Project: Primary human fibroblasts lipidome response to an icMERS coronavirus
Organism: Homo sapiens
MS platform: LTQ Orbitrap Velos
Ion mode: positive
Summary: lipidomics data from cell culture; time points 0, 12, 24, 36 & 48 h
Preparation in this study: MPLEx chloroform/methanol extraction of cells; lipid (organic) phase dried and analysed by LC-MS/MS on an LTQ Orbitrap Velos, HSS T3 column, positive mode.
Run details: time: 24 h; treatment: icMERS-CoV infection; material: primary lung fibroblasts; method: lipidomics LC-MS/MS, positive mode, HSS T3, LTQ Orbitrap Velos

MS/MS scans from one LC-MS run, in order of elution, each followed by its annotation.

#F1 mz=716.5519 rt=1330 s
mass=97.101, height=6 C7H13+
mass=111.117, height=8 C8H15+
mass=117.091, height=12 C6H13O2+
mass=129.881, height=4
mass=133.086, height=100 C6H13O3+
mass=177.112, height=25 C8H17O4+
mass=182.820, height=5
mass=184.073, height=22 C9H12O4+•
mass=227.088, height=4
mass=255.791, height=4
mass=333.120, height=4
mass=341.405, height=4
mass=434.920, height=4
mass=463.974, height=4
mass=493.078, height=4
mass=529.158, height=4
mass=697.434, height=4
Call: Likely formula C36H74O12 ([M+NH4]+, ion C36H78NO12+). Class: Organooxygen compounds. Confidence 0.95.
Ranked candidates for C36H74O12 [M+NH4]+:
CCCCCCCCCCCCCCOCCOCCOCCOCCOCCOCCOCCOCCOCCOCCOCCO, p=0.52
not listed, p=0.48

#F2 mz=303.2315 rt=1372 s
mass=173.175, height=3
mass=201.127, height=100 C14H17O+
mass=219.117, height=10
mass=285.343, height=17
Call: Composition C20H31O2+; not identified further. Confidence 0.93.

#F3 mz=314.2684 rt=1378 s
mass=95.085, height=75 C7H11+
mass=97.101, height=59 C7H13+
mass=99.080, height=31 C6H11O+
mass=107.085, height=8 C8H11+
mass=109.101, height=58 C8H13+
mass=111.117, height=32 C8H15+
mass=113.096, height=16 C7H13O+
mass=121.101, height=7 C9H13+
mass=123.117, height=40 C9H15+
mass=125.132, height=10 C9H17+
mass=127.112, height=6 C8H15O+
mass=135.116, height=6 C10H15+
mass=137.132, height=23 C10H17+
mass=151.148, height=10 C11H19+
mass=165.164, height=9 C12H21+
mass=249.258, height=19
mass=255.889, height=23
mass=267.268, height=8
mass=278.248, height=19 C18H32NO+ (loss of 2 H2O)
mass=296.259, height=18 C18H34NO2+ (loss of H2O)
mass=296.331, height=7
mass=314.269, height=100 C18H36NO3+ (precursor)
Call: Likely formula C18H35NO3 ([M+H]+, ion C18H36NO3+). Confidence 0.82.

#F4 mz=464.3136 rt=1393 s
mass=155.010, height=4 C3H8O5P+
mass=292.300, height=100 C20H38N+
mass=310.310, height=42 C20H40NO+
mass=390.276, height=14 C20H41NO4P+ (loss of C3H6O2)
mass=446.302, height=16 C23H45NO5P+ (loss of H2O)
mass=464.312, height=17 C23H47NO6P+ (precursor)
Call: [M+H]+ of LPE O-18:2, C23H46NO6P. Confidence 0.95.

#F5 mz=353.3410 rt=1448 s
mass=95.085, height=41 C7H11+
mass=97.101, height=45 C7H13+
mass=109.101, height=100 C8H13+
mass=111.117, height=51 C8H15+
mass=121.101, height=10 C9H13+
mass=123.117, height=79 C9H15+
mass=125.132, height=17 C9H17+
mass=127.112, height=18 C8H15O+
mass=135.117, height=12 C10H15+
mass=137.133, height=51 C10H17+
mass=149.132, height=30 C11H17+
mass=151.148, height=68 C11H19+
mass=163.148, height=9 C12H19+
mass=165.164, height=21 C12H21+
mass=177.164, height=14 C13H21+
mass=179.179, height=11 C13H23+
mass=191.180, height=40 C14H23+
mass=193.195, height=18 C14H25+
mass=205.195, height=8
mass=233.226, height=8
mass=275.273, height=6 C20H35+ (loss of C3H10O2)
mass=353.337, height=14 C23H45O2+ (precursor)
Call: Likely formula C23H44O2 ([M+H]+, ion C23H45O2+). Confidence 0.93.

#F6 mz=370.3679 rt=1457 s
mass=106.086, height=45 C4H12NO2+
mass=107.969, height=3
mass=128.954, height=5
mass=171.194, height=3
mass=195.036, height=6
mass=244.169, height=3
mass=271.823, height=3
mass=284.925, height=3
mass=309.279, height=11
mass=310.310, height=6 C20H40NO+ (loss of C3H8O)
mass=324.326, height=7 C21H42NO+ (loss of C2H6O)
mass=352.357, height=82 C23H46NO+ (loss of H2O)
mass=370.370, height=100 C23H48NO2+ (precursor)
Call: Composition C23H48NO2+; not identified further. Confidence 1.00.

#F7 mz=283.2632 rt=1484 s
mass=93.069, height=2 C7H9+
mass=95.085, height=9 C7H11+
mass=97.065, height=2 C6H9O+
mass=97.101, height=6 C7H13+
mass=101.060, height=1 C5H9O2+
mass=107.085, height=3 C8H11+
mass=109.101, height=7 C8H13+
mass=111.080, height=2 C7H11O+
mass=111.117, height=3 C8H15+
mass=121.101, height=4 C9H13+
mass=123.117, height=3 C9H15+
mass=135.117, height=9 C10H15+
mass=137.133, height=2 C10H17+
mass=149.132, height=5 C11H17+
mass=151.148, height=1 C11H19+
mass=163.148, height=2
mass=191.180, height=1
mass=247.242, height=7 C18H31+ (loss of 2 H2O)
mass=248.245, height=4
mass=265.252, height=26 C18H33O+ (loss of H2O)
mass=266.256, height=3
mass=283.263, height=100 C18H35O2+ (precursor)
Call: Likely formula C18H34O2 ([M+H]+, ion C18H35O2+). Confidence 0.99.

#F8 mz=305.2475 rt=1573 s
mass=107.049, height=2
mass=109.101, height=5 C8H13+
mass=135.080, height=30 C9H11O+
mass=147.081, height=5 C10H11O+
mass=149.096, height=7 C10H13O+
mass=151.075, height=48 C9H11O2+
mass=165.091, height=26 C10H13O2+
mass=175.112, height=80 C12H15O+
mass=177.128, height=7 C12H17O+
mass=189.127, height=3
mass=203.143, height=6 C14H19O+
mass=217.159, height=3
mass=221.154, height=4 C14H21O2+ (loss of C6H12)
mass=231.174, height=3
mass=287.236, height=3 C20H31O+ (loss of H2O)
mass=305.247, height=100 C20H33O2+ (precursor)
Call: Composition C20H33O2+; not identified further. Confidence 1.00.

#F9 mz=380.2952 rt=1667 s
mass=212.107, height=14 C14H14NO+
mass=268.170, height=40 C18H22NO+
mass=324.232, height=30 C22H30NO+ (loss of C4H8)
mass=380.295, height=100 C26H38NO+ (precursor)
Call: Likely formula C26H37NO ([M+H]+, ion C26H38NO+). Confidence 0.92.
Ranked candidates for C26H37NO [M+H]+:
2-phenyl-N-(2,4,6-tritert-butylphenyl)acetamide, CC(C)(C)c1cc(C(C)(C)C)c(NC(=O)Cc2ccccc2)c(C(C)(C)C)c1, p=0.22
Cc1ccc(C(=O)Nc2c(C(C)(C)C)cc(C(C)(C)C)cc2C(C)(C)C)cc1 (in silico), p=0.04
not listed, p=0.74

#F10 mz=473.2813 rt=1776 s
mass=305.094, height=10 C16H18O4P+
mass=319.109, height=4
mass=361.156, height=59 C20H26O4P+
mass=363.172, height=4 C20H28O4P+
mass=417.219, height=100 C24H34O4P+ (loss of C4H8)
mass=473.281, height=10 C28H42O4P+ (precursor)
Call: Likely formula C28H41O4P ([M+H]+, ion C28H42O4P+). Class: Organic phosphoric acids and derivatives. Confidence 0.92.
Ranked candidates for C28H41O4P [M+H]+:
CC(C)(C)c1cc2c(c(C(C)(C)C)c1)OP(=O)(O)Oc1c-2cc(C(C)(C)C)cc1C(C)(C)C, p=0.31
CCCc1cc2c(c(C(C)(C)C)c1)OP(=O)(O)Oc1c(cc(CCC)cc1C(C)(C)C)CC2, p=0.03
not listed, p=0.66

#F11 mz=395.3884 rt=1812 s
mass=95.085, height=45 C7H11+
mass=97.101, height=57 C7H13+
mass=109.101, height=100 C8H13+
mass=111.117, height=64 C8H15+
mass=121.101, height=7 C9H13+
mass=123.117, height=69 C9H15+
mass=125.132, height=25 C9H17+
mass=127.112, height=19 C8H15O+
mass=135.117, height=7 C10H15+
mass=137.133, height=49 C10H17+
mass=149.133, height=22 C11H17+
mass=151.148, height=68 C11H19+
mass=163.148, height=7 C12H19+
mass=165.164, height=25 C12H21+
mass=177.164, height=9 C13H21+
mass=179.180, height=11 C13H23+
mass=191.180, height=26 C14H23+
mass=193.195, height=14 C14H25+
mass=205.195, height=6 C15H25+
mass=233.227, height=10
mass=235.242, height=6 C17H31+
mass=395.386, height=12 C26H51O2+ (precursor)
Call: Likely formula C26H50O2 ([M+H]+, ion C26H51O2+). Confidence 0.81.

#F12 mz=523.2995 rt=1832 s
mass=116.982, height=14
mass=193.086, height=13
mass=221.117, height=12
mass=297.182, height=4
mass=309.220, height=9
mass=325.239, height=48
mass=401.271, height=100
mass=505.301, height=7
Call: Not annotated.

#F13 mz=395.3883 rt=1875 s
mass=95.085, height=41 C7H11+
mass=97.101, height=53 C7H13+
mass=109.101, height=100 C8H13+
mass=111.117, height=61 C8H15+
mass=121.101, height=8 C9H13+
mass=123.117, height=72 C9H15+
mass=125.132, height=26 C9H17+
mass=127.112, height=15 C8H15O+
mass=135.117, height=8 C10H15+
mass=137.133, height=51 C10H17+
mass=139.148, height=7 C10H19+
mass=149.133, height=27 C11H17+
mass=151.148, height=63 C11H19+
mass=163.148, height=9 C12H19+
mass=165.164, height=25 C12H21+
mass=177.164, height=10 C13H21+
mass=179.179, height=11 C13H23+
mass=191.179, height=28 C14H23+
mass=193.195, height=12 C14H25+
mass=207.211, height=5 C15H27+
mass=233.227, height=11
mass=339.245, height=13
Call: Likely formula C26H50O2 ([M+H]+, ion C26H51O2+). Confidence 0.80.

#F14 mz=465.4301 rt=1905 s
mass=95.085, height=27 C7H11+
mass=97.101, height=20 C7H13+
mass=109.101, height=60 C8H13+
mass=111.080, height=10 C7H11O+
mass=111.117, height=23 C8H15+
mass=121.101, height=13 C9H13+
mass=123.117, height=47 C9H15+
mass=125.132, height=13 C9H17+
mass=127.112, height=8 C8H15O+
mass=128.953, height=7
mass=137.096, height=11 C9H13O+
mass=137.132, height=28 C10H17+
mass=139.111, height=14 C9H15O+
mass=149.132, height=9 C11H17+
mass=151.148, height=42 C11H19+
mass=163.148, height=14 C12H19+
mass=165.164, height=11 C12H21+
mass=177.163, height=13 C13H21+
mass=191.179, height=14 C14H23+
mass=205.195, height=9 C15H25+
mass=429.409, height=14 C30H53O+ (loss of 2 H2O)
mass=447.419, height=100 C30H55O2+ (loss of H2O)
Call: Composition C30H57O3+; not identified further. Confidence 0.97.

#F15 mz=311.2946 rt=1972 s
mass=95.085, height=100 C7H11+
mass=97.101, height=37 C7H13+
mass=109.101, height=75 C8H13+
mass=111.117, height=15 C8H15+
mass=123.117, height=47 C9H15+
mass=125.132, height=11 C9H17+
mass=128.954, height=10
mass=135.044, height=9
mass=135.116, height=4 C10H15+
mass=137.132, height=24 C10H17+
mass=151.148, height=11 C11H19+
mass=161.096, height=13
mass=165.164, height=9 C12H21+
mass=219.210, height=7
mass=221.227, height=17 C16H29+ (loss of C4H10O2)
mass=239.237, height=100 C16H31O+ (loss of C4H8O)
mass=252.206, height=5
mass=253.891, height=10
mass=311.292, height=58 C20H39O2+ (precursor)
Call: Composition C20H39O2+; not identified further. Confidence 0.91.

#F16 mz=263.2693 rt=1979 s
mass=104.992, height=4
mass=132.138, height=100 C7H18NO+
Call: Composition C14H35N2O2+; not identified further. Confidence 0.92.

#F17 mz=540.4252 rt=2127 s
mass=123.117, height=19 C9H15+
mass=283.263, height=11 C18H35O2+
mass=300.289, height=3
mass=340.321, height=100 C21H42NO2+
mass=366.336, height=5 C23H44NO2+
mass=540.425, height=20 C31H58NO6+ (precursor)
Call: Composition C31H58NO6+; not identified further. Class: Fatty Acyls. Confidence 0.99.

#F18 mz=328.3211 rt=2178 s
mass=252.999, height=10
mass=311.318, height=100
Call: Composition C20H42NO2+; not identified further. Confidence 0.95.
Ranked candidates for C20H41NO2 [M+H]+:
N,N-Dimethylsphingosine, CCCCCCCCCCCCCC=CC(O)C(CO)N(C)C, p=0.27
6-(tetradecylamino)hexanoic acid, CCCCCCCCCCCCCCNCCCCCC(=O)O, p=0.03
not listed, p=0.70

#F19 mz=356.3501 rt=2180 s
mass=95.085, height=3 C7H11+
mass=97.101, height=2 C7H13+
mass=111.117, height=2 C8H15+
mass=123.116, height=2 C9H15+
mass=124.075, height=2
mass=126.956, height=2
mass=128.954, height=5
mass=137.135, height=2
mass=140.838, height=2
mass=144.926, height=2
mass=206.265, height=2
mass=246.821, height=1
mass=286.008, height=2
mass=295.300, height=4 C20H39O+ (loss of C2H7NO)
mass=322.924, height=2
mass=338.342, height=25 C22H44NO+ (loss of H2O)
mass=339.325, height=31 C22H43O2+ (loss of NH3)
mass=356.352, height=100 C22H46NO2+ (precursor)
Call: [M+H]+ of C22H45NO2: Arachidoyl Ethanolamide, CCCCCCCCCCCCCCCCCCCC(=O)NCCO, or an isomer much like it. Class: Organonitrogen compounds. Confidence 0.90.
Ranked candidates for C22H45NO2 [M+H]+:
Arachidoyl Ethanolamide, CCCCCCCCCCCCCCCCCCCC(=O)NCCO, p=0.30
N-(3-hydroxypropyl)nonadecanamide, CCCCCCCCCCCCCCCCCCC(=O)NCCCO, p=0.08
N-(2-hydroxyethyl)-3,7,11,15-tetramethylhexadecanamide, CC(C)CCCC(C)CCCC(C)CCCC(C)CC(=O)NCCO, p=0.04
not listed, p=0.58

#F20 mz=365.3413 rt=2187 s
mass=95.085, height=33 C7H11+
mass=97.101, height=20 C7H13+
mass=109.101, height=75 C8H13+
mass=111.080, height=16 C7H11O+
mass=111.117, height=24 C8H15+
mass=113.060, height=100 C6H9O2+
mass=123.080, height=34 C8H11O+
mass=123.117, height=62 C9H15+
mass=127.075, height=30 C7H11O2+
mass=137.096, height=34 C9H13O+
mass=137.132, height=57 C10H17+
mass=141.091, height=22 C8H13O2+
mass=151.112, height=19 C10H15O+
mass=151.148, height=48 C11H19+
mass=155.106, height=21 C9H15O2+
mass=165.127, height=17 C11H17O+
mass=165.164, height=20 C12H21+
mass=179.143, height=20 C12H19O+
mass=179.179, height=17 C13H23+
mass=197.154, height=16 C12H21O2+
mass=319.337, height=21
mass=365.340, height=37 C24H45O2+ (precursor)
Call: Composition C24H45O2+; not identified further. Confidence 0.96.

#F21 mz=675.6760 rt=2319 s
mass=97.101, height=4
mass=109.102, height=5 C8H13+
mass=111.117, height=4 C8H15+
mass=114.091, height=5 C6H12NO+
mass=138.923, height=3
mass=184.072, height=6
mass=191.821, height=3
mass=240.238, height=4
mass=303.305, height=17 C22H39+
mass=321.315, height=34 C22H41O+
mass=338.341, height=100 C22H44NO+
mass=343.281, height=3
mass=397.699, height=3
Call: Composition C44H87N2O2+; not identified further. Confidence 0.98.

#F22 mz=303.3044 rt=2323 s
mass=93.070, height=3 C7H9+
mass=95.085, height=7 C7H11+
mass=97.101, height=2 C7H13+
mass=107.085, height=5 C8H11+
mass=109.101, height=7 C8H13+
mass=121.101, height=13 C9H13+
mass=123.117, height=4 C9H15+
mass=135.117, height=21 C10H15+
mass=137.132, height=2 C10H17+
mass=149.132, height=16 C11H17+
mass=151.148, height=1 C11H19+
mass=163.148, height=10 C12H19+
mass=177.164, height=6 C13H21+
mass=191.180, height=5 C14H23+
mass=205.195, height=4 C15H25+ (loss of C7H14)
mass=207.211, height=1 C15H27+ (loss of C7H12)
mass=219.211, height=3 C16H27+ (loss of C6H12)
mass=221.227, height=2 C16H29+ (loss of C6H10)
mass=233.226, height=4 C17H29+ (loss of C5H10)
mass=247.242, height=4 C18H31+ (loss of C4H8)
mass=261.257, height=2 C19H33+ (loss of C3H6)
mass=303.305, height=100 C22H39+ (precursor)
Call: Composition C22H39+; not identified further. Confidence 1.00. May be an in-source fragment of F21.

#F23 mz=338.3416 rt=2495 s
mass=95.085, height=7 C7H11+
mass=97.101, height=18 C7H13+
mass=100.075, height=5 C5H10NO+
mass=109.101, height=8 C8H13+
mass=111.117, height=11 C8H15+
mass=114.091, height=8 C6H12NO+
mass=121.101, height=6 C9H13+
mass=123.117, height=6 C9H15+
mass=125.096, height=4 C8H13O+
mass=125.132, height=4 C9H17+
mass=128.107, height=7 C7H14NO+
mass=135.117, height=11 C10H15+
mass=139.112, height=4 C9H15O+
mass=142.122, height=4 C8H16NO+
mass=149.132, height=8 C11H17+
mass=153.128, height=4 C10H17O+
mass=163.148, height=6 C12H19+
mass=184.169, height=3 C11H22NO+
mass=191.180, height=4
mass=303.305, height=19 C22H39+ (loss of H2O + NH3)
mass=321.315, height=16 C22H41O+ (loss of NH3)
mass=338.342, height=100 C22H44NO+ (precursor)
Call: Likely formula C22H43NO ([M+H]+, ion C22H44NO+). Class: Fatty Acyls. Confidence 0.96.

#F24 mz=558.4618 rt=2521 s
mass=209.129, height=8 C11H17N2O2+
mass=218.129, height=2
mass=292.202, height=53 C16H26N3O2+
mass=293.205, height=3
mass=474.405, height=3 C29H52N3O2+ (loss of C5H8O)
mass=475.388, height=3 C29H51N2O3+ (loss of C5H9N)
mass=484.389, height=6 C30H50N3O2+ (loss of C4H10O)
mass=540.452, height=15 C34H58N3O2+ (loss of H2O)
mass=541.453, height=2
mass=558.462, height=100 C34H60N3O3+ (precursor)
Call: Likely formula C34H59N3O3 ([M+H]+, ion C34H60N3O3+). Confidence 0.95.

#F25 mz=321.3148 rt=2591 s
mass=95.085, height=14 C7H11+
mass=97.101, height=15 C7H13+
mass=107.085, height=2 C8H11+
mass=109.101, height=11 C8H13+
mass=111.117, height=9 C8H15+
mass=121.101, height=8 C9H13+
mass=123.117, height=6 C9H15+
mass=125.132, height=4 C9H17+
mass=135.117, height=6 C10H15+
mass=137.132, height=5 C10H17+
mass=149.132, height=7 C11H17+
mass=151.148, height=3 C11H19+
mass=163.148, height=3 C12H19+
mass=165.163, height=2 C12H21+
mass=177.164, height=3 C13H21+
mass=191.178, height=2 C14H23+
mass=205.196, height=3
mass=216.124, height=2
mass=219.212, height=2
mass=251.238, height=2
mass=303.305, height=29 C22H39+ (loss of H2O)
mass=321.314, height=100 C22H41O+ (precursor)
Call: Composition C22H41O+; not identified further. Class: Fatty Acyls. Confidence 1.00.
